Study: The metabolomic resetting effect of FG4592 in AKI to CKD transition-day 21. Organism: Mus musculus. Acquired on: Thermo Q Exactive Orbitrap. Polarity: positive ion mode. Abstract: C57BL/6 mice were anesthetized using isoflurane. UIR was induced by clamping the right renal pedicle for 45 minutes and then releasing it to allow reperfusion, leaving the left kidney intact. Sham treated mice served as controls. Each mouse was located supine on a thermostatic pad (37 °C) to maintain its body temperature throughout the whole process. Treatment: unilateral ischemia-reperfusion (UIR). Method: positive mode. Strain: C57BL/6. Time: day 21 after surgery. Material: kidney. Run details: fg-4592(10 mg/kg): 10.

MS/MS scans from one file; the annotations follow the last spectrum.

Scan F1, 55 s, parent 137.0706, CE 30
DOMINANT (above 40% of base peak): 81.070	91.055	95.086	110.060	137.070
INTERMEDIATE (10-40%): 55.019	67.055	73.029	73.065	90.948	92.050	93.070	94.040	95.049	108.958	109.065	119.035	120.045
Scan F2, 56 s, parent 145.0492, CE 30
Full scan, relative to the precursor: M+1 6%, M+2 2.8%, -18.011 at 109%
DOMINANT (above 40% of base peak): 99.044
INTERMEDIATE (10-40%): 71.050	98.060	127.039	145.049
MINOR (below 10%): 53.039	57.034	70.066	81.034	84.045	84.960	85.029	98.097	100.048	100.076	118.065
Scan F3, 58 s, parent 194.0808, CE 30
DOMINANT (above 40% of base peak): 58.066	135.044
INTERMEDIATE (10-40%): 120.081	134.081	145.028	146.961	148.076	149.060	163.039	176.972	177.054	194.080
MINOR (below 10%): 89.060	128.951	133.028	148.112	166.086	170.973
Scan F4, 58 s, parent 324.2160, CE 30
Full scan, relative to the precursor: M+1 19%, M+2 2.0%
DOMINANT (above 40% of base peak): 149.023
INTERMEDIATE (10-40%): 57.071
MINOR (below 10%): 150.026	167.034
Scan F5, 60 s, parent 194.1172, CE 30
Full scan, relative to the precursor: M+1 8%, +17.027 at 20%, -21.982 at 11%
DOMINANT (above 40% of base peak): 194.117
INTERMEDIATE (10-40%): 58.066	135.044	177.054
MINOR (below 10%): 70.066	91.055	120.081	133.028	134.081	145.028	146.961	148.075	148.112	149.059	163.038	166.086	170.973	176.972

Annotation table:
F1 (137.0706): Composition C7H9N2O+; not identified further.
Peaks: m/z 55.019 C3H3O+ (C4H6N2 lost); m/z 67.055 C5H7+ (C2H2N2O lost); m/z 81.070 C6H9+ (CN2O lost); m/z 92.050 C6H6N+ (CH3NO lost); m/z 95.049 C6H7O+ (CH2N2 lost); m/z 110.060 C6H8NO+ (HCN lost); m/z 120.045 C7H6NO+ (NH3 lost); m/z 137.070 C7H9N2O+ precursor
F2 (145.0492): Composition C6H9O4+; not identified further.
Peaks: m/z 71.050 C4H7O+ (C2H2O3 lost); m/z 81.034 C5H5O+ (CH2O2 + H2O lost); m/z 85.029 C4H5O2+ (C2H4O2 lost); m/z 99.044 C5H7O2+ (CH2O2 lost); m/z 127.039 C6H7O3+ (H2O lost); m/z 145.049 C6H9O4+ precursor
F3 (194.0808): Composition C10H12NO3+; not identified further.
Peaks: m/z 58.066 C3H8N+; m/z 89.060 C4H9O2+; m/z 120.081 C8H10N+ (C2H2O3 lost); m/z 133.028 C8H5O2+ (C2H7NO lost); m/z 135.044 C8H7O2+ (C2H5NO lost); m/z 145.028 C9H5O2+ (CH7NO lost); m/z 148.076 C9H10NO+ (CH2O2 lost); m/z 149.060 C9H9O2+ (CH3NO lost); m/z 163.039 C9H7O3+ (CH5N lost); m/z 166.086 C9H12NO2+ (CO lost); m/z 177.054 C10H9O3+ (NH3 lost); m/z 194.080 C10H12NO3+ precursor
F4 (324.2160): C18H30NO4+; most likely C18H26O4 as [M+NH4]+. No structure assigned. Likely class: Benzene and substituted derivatives.
Peaks: m/z 57.071 C4H9+; m/z 149.023 C8H5O3+
F5 (194.1172): Composition C11H16NO2+; not identified further.
Peaks: m/z 58.066 C3H8N+; m/z 70.066 C4H8N+; m/z 91.055 C7H7+; m/z 120.081 C8H10N+ (C3H6O2 lost); m/z 135.044 C8H7O2+ (C3H9N lost); m/z 148.075 C9H10NO+ (C2H6O lost); m/z 148.112 C10H14N+ (CH2O2 lost); m/z 149.059 C9H9O2+ (C2H7N lost); m/z 166.086 C9H12NO2+ (C2H4 lost); m/z 194.117 C11H16NO2+ precursor
